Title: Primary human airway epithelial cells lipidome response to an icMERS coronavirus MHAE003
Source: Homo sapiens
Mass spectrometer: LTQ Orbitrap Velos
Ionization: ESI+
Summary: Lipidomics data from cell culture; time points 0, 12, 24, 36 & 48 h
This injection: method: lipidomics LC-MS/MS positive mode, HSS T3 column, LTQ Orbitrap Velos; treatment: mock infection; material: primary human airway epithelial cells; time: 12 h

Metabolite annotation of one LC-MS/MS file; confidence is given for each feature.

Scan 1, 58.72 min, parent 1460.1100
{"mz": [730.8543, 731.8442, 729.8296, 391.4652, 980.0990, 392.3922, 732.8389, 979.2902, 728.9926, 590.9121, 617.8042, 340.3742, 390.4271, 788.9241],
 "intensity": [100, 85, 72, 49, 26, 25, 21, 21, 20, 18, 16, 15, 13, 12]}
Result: Unknown.

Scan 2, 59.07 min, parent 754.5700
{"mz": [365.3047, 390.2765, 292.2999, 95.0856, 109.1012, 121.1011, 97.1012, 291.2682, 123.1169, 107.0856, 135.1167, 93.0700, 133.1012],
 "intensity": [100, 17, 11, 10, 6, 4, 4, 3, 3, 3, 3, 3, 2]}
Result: The ion is C43H81NO7P+. Likely class: Glycerophospholipids.
Assigned peaks: 95.0856 = C7H11+ | 109.1012 = C8H13+ | 121.1011 = C9H13+ | 292.2999 = C20H38N+ | 365.3047 = C23H41O3+

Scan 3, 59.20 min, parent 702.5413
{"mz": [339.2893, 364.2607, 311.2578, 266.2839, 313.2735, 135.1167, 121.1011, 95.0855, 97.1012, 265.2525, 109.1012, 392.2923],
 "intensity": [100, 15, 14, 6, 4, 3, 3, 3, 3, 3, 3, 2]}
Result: C39H77NO7P+; most likely C39H76NO7P as [M+H]+. No structure assigned. Likely class: Glycerophospholipids.
Assigned peaks: 266.2839 = C18H36N+ | 311.2578 = C19H35O3+ | 313.2735 = C19H37O3+ | 339.2893 = C21H39O3+ | 364.2607 = C18H39NO4P+

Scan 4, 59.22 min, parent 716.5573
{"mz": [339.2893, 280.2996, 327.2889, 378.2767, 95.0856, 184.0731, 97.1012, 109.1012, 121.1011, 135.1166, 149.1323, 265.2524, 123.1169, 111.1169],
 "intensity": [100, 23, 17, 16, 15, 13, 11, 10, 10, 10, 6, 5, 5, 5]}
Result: The ion is C40H79NO7P+. Likely class: Glycerophospholipids.
Assigned peaks: 95.0856 = C7H11+ | 97.1012 = C7H13+ | 109.1012 = C8H13+ | 111.1169 = C8H15+ | 121.1011 = C9H13+ | 123.1169 = C9H15+ | 135.1166 = C10H15+ | 149.1323 = C11H17+ | 184.0731 = C5H15NO4P+ | 265.2524 = C18H33O+ | 280.2996 = C19H38N+ | 327.2889 = C20H39O3+ | 339.2893 = C21H39O3+

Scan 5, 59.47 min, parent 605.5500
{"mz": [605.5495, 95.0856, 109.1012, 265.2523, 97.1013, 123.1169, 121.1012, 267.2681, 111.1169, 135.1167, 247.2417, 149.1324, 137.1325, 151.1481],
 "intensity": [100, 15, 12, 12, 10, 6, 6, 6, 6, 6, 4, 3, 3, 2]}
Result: C39H73O4+; most likely C39H74O5 as [M+H-H2O]+. No structure assigned. Likely class: Glycerolipids.
Assigned peaks: 95.0856 = C7H11+ | 97.1013 = C7H13+ | 109.1012 = C8H13+ | 111.1169 = C8H15+ | 121.1012 = C9H13+ | 123.1169 = C9H15+ | 135.1167 = C10H15+ | 137.1325 = C10H17+ | 149.1324 = C11H17+ | 151.1481 = C11H19+ | 247.2417 = C18H31+ | 265.2523 = C18H33O+ | 267.2681 = C18H35O+ | 605.5495 = C39H73O4+ (precursor)

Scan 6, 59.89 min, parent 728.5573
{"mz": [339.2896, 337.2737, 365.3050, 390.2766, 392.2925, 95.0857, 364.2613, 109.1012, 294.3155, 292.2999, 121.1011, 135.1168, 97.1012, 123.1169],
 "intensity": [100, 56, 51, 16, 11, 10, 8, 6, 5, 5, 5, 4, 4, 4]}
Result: C41H79NO7P+; most likely C41H78NO7P as [M+H]+. No structure assigned. Likely class: Glycerophospholipids.
Assigned peaks: 95.0857 = C7H11+ | 97.1012 = C7H13+ | 109.1012 = C8H13+ | 121.1011 = C9H13+ | 135.1168 = C10H15+ | 292.2999 = C20H38N+ | 294.3155 = C20H40N+ | 337.2737 = C21H37O3+ | 339.2896 = C21H39O3+ | 365.3050 = C23H41O3+

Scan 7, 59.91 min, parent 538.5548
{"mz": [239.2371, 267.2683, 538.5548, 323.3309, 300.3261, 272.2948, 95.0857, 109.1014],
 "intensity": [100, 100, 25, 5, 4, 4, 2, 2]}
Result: The ion is C35H72NO2+.
Assigned peaks: 239.2371 = C16H31O+ | 267.2683 = C18H35O+ | 300.3261 = C19H42NO+ | 323.3309 = C22H43O+ | 538.5548 = C35H72NO2+ (precursor)

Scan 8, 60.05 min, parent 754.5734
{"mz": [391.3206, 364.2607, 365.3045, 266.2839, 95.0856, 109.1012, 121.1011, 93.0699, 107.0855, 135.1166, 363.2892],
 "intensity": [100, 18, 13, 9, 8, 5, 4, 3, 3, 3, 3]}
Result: The ion is C43H81NO7P+. Likely class: Glycerophospholipids.
Assigned peaks: 95.0856 = C7H11+ | 109.1012 = C8H13+ | 266.2839 = C18H36N+ | 364.2607 = C18H39NO4P+ | 365.3045 = C23H41O3+ | 391.3206 = C25H43O3+

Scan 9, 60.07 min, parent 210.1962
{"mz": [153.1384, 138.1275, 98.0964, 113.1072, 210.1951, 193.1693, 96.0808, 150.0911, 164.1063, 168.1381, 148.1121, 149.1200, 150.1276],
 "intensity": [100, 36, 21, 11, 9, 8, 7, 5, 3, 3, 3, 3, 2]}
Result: The ion is C12H24N3+.
Assigned peaks: 96.0808 = C6H10N+ | 98.0964 = C6H12N+ | 113.1072 = C6H13N2+ | 138.1275 = C9H16N+ | 153.1384 = C9H17N2+ | 193.1693 = C12H21N2+ | 210.1951 = C12H24N3+ (precursor)

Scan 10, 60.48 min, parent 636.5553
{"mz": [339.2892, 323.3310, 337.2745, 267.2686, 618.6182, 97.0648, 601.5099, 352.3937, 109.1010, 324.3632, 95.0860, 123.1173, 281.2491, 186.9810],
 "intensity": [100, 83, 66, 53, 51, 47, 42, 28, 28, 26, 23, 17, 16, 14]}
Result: The ion is C39H74NO5+. Likely class: Glycerolipids.
Assigned peaks: 95.0860 = C7H11+ | 97.0648 = C6H9O+ | 109.1010 = C8H13+ | 123.1173 = C9H15+ | 267.2686 = C18H35O+ | 281.2491 = C18H33O2+ | 323.3310 = C22H43O+ | 324.3632 = C22H46N+ | 337.2745 = C21H37O3+ | 339.2892 = C21H39O3+ | 352.3937 = C24H50N+

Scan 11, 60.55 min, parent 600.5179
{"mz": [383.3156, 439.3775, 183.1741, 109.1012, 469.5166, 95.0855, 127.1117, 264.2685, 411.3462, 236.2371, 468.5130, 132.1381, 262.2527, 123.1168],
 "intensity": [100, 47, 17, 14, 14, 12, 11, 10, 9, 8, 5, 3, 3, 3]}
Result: Level 3: TG 32:0 | C35H66O6 | [M+NH4]+.
Assigned peaks: 95.0855 = C7H11+ | 109.1012 = C8H13+ | 127.1117 = C8H15O+ | 183.1741 = C12H23O+ | 236.2371 = C16H30N+ | 264.2685 = C18H34N+ | 383.3156 = C23H43O4+ | 411.3462 = C25H47O4+ | 439.3775 = C27H51O4+ | 468.5130 = C31H66NO+

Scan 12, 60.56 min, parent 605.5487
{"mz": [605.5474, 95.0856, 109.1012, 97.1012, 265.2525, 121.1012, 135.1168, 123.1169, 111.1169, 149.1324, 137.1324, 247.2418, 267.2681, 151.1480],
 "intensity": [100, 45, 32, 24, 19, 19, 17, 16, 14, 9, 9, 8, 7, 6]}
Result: C39H73O4+; most likely C39H74O5 as [M+H-H2O]+. No structure assigned. Likely class: Glycerolipids.
Assigned peaks: 95.0856 = C7H11+ | 97.1012 = C7H13+ | 109.1012 = C8H13+ | 111.1169 = C8H15+ | 121.1012 = C9H13+ | 123.1169 = C9H15+ | 135.1168 = C10H15+ | 137.1324 = C10H17+ | 149.1324 = C11H17+ | 151.1480 = C11H19+ | 247.2418 = C18H31+ | 265.2525 = C18H33O+ | 267.2681 = C18H35O+ | 605.5474 = C39H73O4+ (precursor)

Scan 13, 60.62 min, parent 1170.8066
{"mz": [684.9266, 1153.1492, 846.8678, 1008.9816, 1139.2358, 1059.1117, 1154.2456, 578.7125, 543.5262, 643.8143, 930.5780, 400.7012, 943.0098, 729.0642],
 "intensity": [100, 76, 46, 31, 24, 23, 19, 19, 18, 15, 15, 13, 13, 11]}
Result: Unknown.

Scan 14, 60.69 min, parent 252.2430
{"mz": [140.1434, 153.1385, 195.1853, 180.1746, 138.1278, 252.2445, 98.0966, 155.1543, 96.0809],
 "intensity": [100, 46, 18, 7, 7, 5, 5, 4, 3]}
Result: C15H30N3+; most likely C15H29N3 as [M+H]+. No structure assigned.
Assigned peaks: 98.0966 = C6H12N+ | 138.1278 = C9H16N+ | 140.1434 = C9H18N+ | 153.1385 = C9H17N2+ | 180.1746 = C12H22N+ | 195.1853 = C12H23N2+ | 252.2445 = C15H30N3+ (precursor)

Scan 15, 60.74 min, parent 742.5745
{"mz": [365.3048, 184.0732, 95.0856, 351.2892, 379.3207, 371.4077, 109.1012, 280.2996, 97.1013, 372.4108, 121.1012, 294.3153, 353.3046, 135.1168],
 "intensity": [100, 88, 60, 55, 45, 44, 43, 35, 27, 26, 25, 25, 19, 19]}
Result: Lipid: PC O-34:3 (C42H80NO7P, [M+H]+).
Assigned peaks: 95.0856 = C7H11+ | 97.1013 = C7H13+ | 109.1012 = C8H13+ | 121.1012 = C9H13+ | 135.1168 = C10H15+ | 184.0732 = C5H15NO4P+ | 280.2996 = C19H38N+ | 294.3153 = C20H40N+ | 351.2892 = C22H39O3+ | 353.3046 = C22H41O3+ | 365.3048 = C23H41O3+ | 379.3207 = C24H43O3+

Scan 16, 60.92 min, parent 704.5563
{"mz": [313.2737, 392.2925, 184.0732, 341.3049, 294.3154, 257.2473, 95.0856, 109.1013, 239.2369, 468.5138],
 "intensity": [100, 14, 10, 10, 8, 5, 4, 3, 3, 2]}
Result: C39H78NO7P, seen as [M+H]+: PE O-34:1. Class: ether phosphatidylethanolamine.
Assigned peaks: 95.0856 = C7H11+ | 109.1013 = C8H13+ | 184.0732 = C5H15NO4P+ | 239.2369 = C16H31O+ | 257.2473 = C16H33O2+ | 294.3154 = C20H40N+ | 313.2737 = C19H37O3+ | 341.3049 = C21H41O3+ | 392.2925 = C20H43NO4P+

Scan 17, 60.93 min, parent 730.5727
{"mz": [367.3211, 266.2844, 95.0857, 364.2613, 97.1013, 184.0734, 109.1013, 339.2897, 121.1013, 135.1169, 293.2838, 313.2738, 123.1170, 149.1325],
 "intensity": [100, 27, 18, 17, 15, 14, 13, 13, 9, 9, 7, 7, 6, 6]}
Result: The ion is C41H81NO7P+. Likely class: Glycerophospholipids.
Assigned peaks: 95.0857 = C7H11+ | 97.1013 = C7H13+ | 109.1013 = C8H13+ | 121.1013 = C9H13+ | 123.1170 = C9H15+ | 135.1169 = C10H15+ | 149.1325 = C11H17+ | 184.0734 = C5H15NO4P+ | 266.2844 = C18H36N+ | 293.2838 = C20H37O+ | 313.2738 = C19H37O3+ | 339.2897 = C21H39O3+ | 367.3211 = C23H43O3+

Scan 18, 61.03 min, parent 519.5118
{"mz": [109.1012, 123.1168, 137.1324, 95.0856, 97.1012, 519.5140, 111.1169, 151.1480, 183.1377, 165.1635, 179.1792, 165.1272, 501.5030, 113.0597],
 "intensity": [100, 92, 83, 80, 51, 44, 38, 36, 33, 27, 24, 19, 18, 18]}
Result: C35H67O2+; most likely C35H66O2 as [M+H]+. No structure assigned.
Structure candidates for C35H66O2 [M+H]+, most likely first: 0.12 CCCCCCCCCCCCCCCCCCCCCCCCCCCCCCC1=CC(C)OC1=O (in silico) | 0.88 something else
Assigned peaks: 95.0856 = C7H11+ | 97.1012 = C7H13+ | 109.1012 = C8H13+ | 111.1169 = C8H15+ | 113.0597 = C6H9O2+ | 123.1168 = C9H15+ | 137.1324 = C10H17+ | 151.1480 = C11H19+ | 165.1272 = C11H17O+ | 165.1635 = C12H21+ | 179.1792 = C13H23+ | 183.1377 = C11H19O2+ | 501.5030 = C35H65O+ | 519.5140 = C35H67O2+ (precursor)

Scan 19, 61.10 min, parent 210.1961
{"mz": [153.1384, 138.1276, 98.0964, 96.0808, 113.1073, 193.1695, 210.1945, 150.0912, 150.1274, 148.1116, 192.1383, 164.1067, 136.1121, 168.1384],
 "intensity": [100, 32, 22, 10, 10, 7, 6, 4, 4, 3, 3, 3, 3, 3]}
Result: C12H24N3+; most likely C12H23N3 as [M+H]+. No structure assigned.
Assigned peaks: 96.0808 = C6H10N+ | 98.0964 = C6H12N+ | 113.1073 = C6H13N2+ | 138.1276 = C9H16N+ | 153.1384 = C9H17N2+ | 193.1695 = C12H21N2+ | 210.1945 = C12H24N3+ (precursor)

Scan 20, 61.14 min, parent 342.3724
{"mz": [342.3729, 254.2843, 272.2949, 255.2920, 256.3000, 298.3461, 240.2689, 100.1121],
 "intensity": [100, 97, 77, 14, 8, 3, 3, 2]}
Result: The ion is C22H48NO+.
Assigned peaks: 254.2843 = C17H36N+ | 256.3000 = C17H38N+ | 272.2949 = C17H38NO+ | 342.3729 = C22H48NO+ (precursor)

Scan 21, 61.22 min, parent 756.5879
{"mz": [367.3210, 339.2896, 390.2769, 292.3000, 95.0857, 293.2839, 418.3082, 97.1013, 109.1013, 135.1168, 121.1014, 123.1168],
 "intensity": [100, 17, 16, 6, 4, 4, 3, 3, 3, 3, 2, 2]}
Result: The ion is C43H83NO7P+. Likely class: Glycerophospholipids.
Assigned peaks: 95.0857 = C7H11+ | 292.3000 = C20H38N+ | 339.2896 = C21H39O3+ | 367.3210 = C23H43O3+

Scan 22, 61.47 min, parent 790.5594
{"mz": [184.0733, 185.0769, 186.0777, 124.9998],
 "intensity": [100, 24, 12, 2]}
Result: C42H81NO10P+; most likely C42H80NO10P as [M+H]+. No structure assigned. Likely class: Glycerophospholipids.
Assigned peaks: 184.0733 = C5H15NO4P+

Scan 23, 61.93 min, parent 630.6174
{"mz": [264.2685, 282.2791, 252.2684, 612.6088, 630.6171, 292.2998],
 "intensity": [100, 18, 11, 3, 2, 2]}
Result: Lipid: Cer 18:1;O2/24:1 (C42H81NO3, [M+H-H2O]+).
Assigned peaks: 252.2684 = C17H34N+ | 264.2685 = C18H34N+ | 282.2791 = C18H36NO+ | 630.6171 = C42H80NO2+ (precursor)

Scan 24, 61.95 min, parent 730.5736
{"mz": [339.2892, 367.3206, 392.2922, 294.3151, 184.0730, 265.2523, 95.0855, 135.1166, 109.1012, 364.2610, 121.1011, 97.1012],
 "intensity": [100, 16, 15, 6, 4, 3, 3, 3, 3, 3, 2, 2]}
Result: The ion is C41H81NO7P+. Likely class: Glycerophospholipids.
Assigned peaks: 294.3151 = C20H40N+ | 339.2892 = C21H39O3+ | 367.3206 = C23H43O3+

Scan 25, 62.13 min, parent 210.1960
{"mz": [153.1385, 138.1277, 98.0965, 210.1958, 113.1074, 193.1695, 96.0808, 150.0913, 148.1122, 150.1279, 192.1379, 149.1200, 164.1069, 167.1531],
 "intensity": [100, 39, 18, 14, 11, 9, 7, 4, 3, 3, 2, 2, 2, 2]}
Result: C12H24N3+; most likely C12H23N3 as [M+H]+. No structure assigned.
Assigned peaks: 96.0808 = C6H10N+ | 98.0965 = C6H12N+ | 113.1074 = C6H13N2+ | 138.1277 = C9H16N+ | 153.1385 = C9H17N2+ | 193.1695 = C12H21N2+ | 210.1958 = C12H24N3+ (precursor)

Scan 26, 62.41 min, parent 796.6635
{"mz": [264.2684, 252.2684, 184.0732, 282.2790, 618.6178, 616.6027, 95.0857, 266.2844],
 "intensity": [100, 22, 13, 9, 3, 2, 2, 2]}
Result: Lipid: HexCer 18:1;O2/23:1 (C47H89NO8, [M+H]+). Double-bond positions are not determined.
Assigned peaks: 252.2684 = C17H34N+ | 264.2684 = C18H34N+ | 282.2790 = C18H36NO+

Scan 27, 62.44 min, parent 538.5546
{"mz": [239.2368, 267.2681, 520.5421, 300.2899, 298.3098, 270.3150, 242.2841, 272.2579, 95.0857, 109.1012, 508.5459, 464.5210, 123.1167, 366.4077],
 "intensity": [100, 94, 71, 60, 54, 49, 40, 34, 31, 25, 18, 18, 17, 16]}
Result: C35H72NO2+; most likely C35H71NO2 as [M+H]+. No structure assigned.
Structure candidates for C35H71NO2 [M+H]+, most likely first: 0.10 2-(heptadecylamino)octadec-4-ene-1,3-diol, CCCCCCCCCCCCCC=CC(O)C(CO)NCCCCCCCCCCCCCCCCC | 0.90 something else
Assigned peaks: 95.0857 = C7H11+ | 109.1012 = C8H13+ | 123.1167 = C9H15+ | 239.2368 = C16H31O+ | 242.2841 = C16H36N+ | 267.2681 = C18H35O+ | 270.3150 = C18H40N+ | 272.2579 = C16H34NO2+ | 298.3098 = C19H40NO+ | 300.2899 = C18H38NO2+ | 366.4077 = C25H52N+ | 464.5210 = C32H66N+ | 508.5459 = C34H70NO+ | 520.5421 = C35H70NO+

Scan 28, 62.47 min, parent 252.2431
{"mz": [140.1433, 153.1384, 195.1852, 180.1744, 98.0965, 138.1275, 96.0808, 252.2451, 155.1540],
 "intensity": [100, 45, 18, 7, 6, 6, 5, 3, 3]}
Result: C15H30N3+; most likely C15H29N3 as [M+H]+. No structure assigned.
Assigned peaks: 96.0808 = C6H10N+ | 98.0965 = C6H12N+ | 138.1275 = C9H16N+ | 140.1433 = C9H18N+ | 153.1384 = C9H17N2+ | 180.1744 = C12H22N+ | 195.1852 = C12H23N2+ | 252.2451 = C15H30N3+ (precursor)

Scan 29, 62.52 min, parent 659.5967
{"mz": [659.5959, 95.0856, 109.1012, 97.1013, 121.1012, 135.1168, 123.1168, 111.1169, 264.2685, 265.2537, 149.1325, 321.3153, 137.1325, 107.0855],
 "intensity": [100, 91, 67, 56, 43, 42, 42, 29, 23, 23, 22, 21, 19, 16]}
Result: Tentative composition C43H79O4+.
Assigned peaks: 95.0856 = C7H11+ | 97.1013 = C7H13+ | 107.0855 = C8H11+ | 109.1012 = C8H13+ | 111.1169 = C8H15+ | 121.1012 = C9H13+ | 123.1168 = C9H15+ | 135.1168 = C10H15+ | 137.1325 = C10H17+ | 149.1325 = C11H17+ | 265.2537 = C18H33O+ | 321.3153 = C22H41O+ | 659.5959 = C43H79O4+ (precursor)

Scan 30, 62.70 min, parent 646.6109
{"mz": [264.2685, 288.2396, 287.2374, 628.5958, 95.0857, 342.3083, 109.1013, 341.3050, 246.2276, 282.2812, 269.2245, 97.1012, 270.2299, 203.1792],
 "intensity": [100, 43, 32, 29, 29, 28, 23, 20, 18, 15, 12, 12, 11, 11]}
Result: Head-group and chain ions give ceramide: Cer 18:1;O2/24:2, C42H79NO3, [M+H]+.
Assigned peaks: 95.0857 = C7H11+ | 97.1012 = C7H13+ | 109.1013 = C8H13+ | 203.1792 = C15H23+ | 264.2685 = C18H34N+ | 287.2374 = C20H31O+ | 341.3050 = C21H41O3+

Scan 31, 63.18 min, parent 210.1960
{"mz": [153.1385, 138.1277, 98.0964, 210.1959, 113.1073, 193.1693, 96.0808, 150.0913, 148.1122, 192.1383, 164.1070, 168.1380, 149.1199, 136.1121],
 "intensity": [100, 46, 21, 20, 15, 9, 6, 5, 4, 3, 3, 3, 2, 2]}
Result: C12H24N3+; most likely C12H23N3 as [M+H]+. No structure assigned.
Assigned peaks: 96.0808 = C6H10N+ | 98.0964 = C6H12N+ | 113.1073 = C6H13N2+ | 138.1277 = C9H16N+ | 153.1385 = C9H17N2+ | 193.1693 = C12H21N2+ | 210.1959 = C12H24N3+ (precursor)

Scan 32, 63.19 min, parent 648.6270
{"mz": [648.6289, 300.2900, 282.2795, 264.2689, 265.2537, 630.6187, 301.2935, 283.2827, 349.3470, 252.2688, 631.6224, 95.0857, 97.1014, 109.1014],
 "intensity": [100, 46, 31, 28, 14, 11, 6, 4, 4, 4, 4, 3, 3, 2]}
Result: Cer 18:1;O2/24:1, C42H81NO3, [M+H]+; ceramide by its class-specific fragments. Double-bond positions are not determined.
Assigned peaks: 95.0857 = C7H11+ | 97.1014 = C7H13+ | 109.1014 = C8H13+ | 252.2688 = C17H34N+ | 264.2689 = C18H34N+ | 265.2537 = C18H33O+ | 282.2795 = C18H36NO+ | 300.2900 = C18H38NO2+ | 349.3470 = C24H45O+ | 630.6187 = C42H80NO2+ | 648.6289 = C42H82NO3+ (precursor)

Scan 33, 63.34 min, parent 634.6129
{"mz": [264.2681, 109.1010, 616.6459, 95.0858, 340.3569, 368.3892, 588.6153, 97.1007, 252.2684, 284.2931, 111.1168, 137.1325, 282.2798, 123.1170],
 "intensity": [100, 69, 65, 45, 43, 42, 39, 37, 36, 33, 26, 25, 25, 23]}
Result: Fragments are those of a ceramide. Mass fits Cer 18:1;O2/23:1, C41H79NO3, as [M+H]+.
Assigned peaks: 95.0858 = C7H11+ | 97.1007 = C7H13+ | 109.1010 = C8H13+ | 111.1168 = C8H15+ | 123.1170 = C9H15+ | 137.1325 = C10H17+ | 252.2684 = C17H34N+ | 264.2681 = C18H34N+ | 282.2798 = C18H36NO+ | 284.2931 = C18H38NO+ | 340.3569 = C22H46NO+ | 368.3892 = C24H50NO+
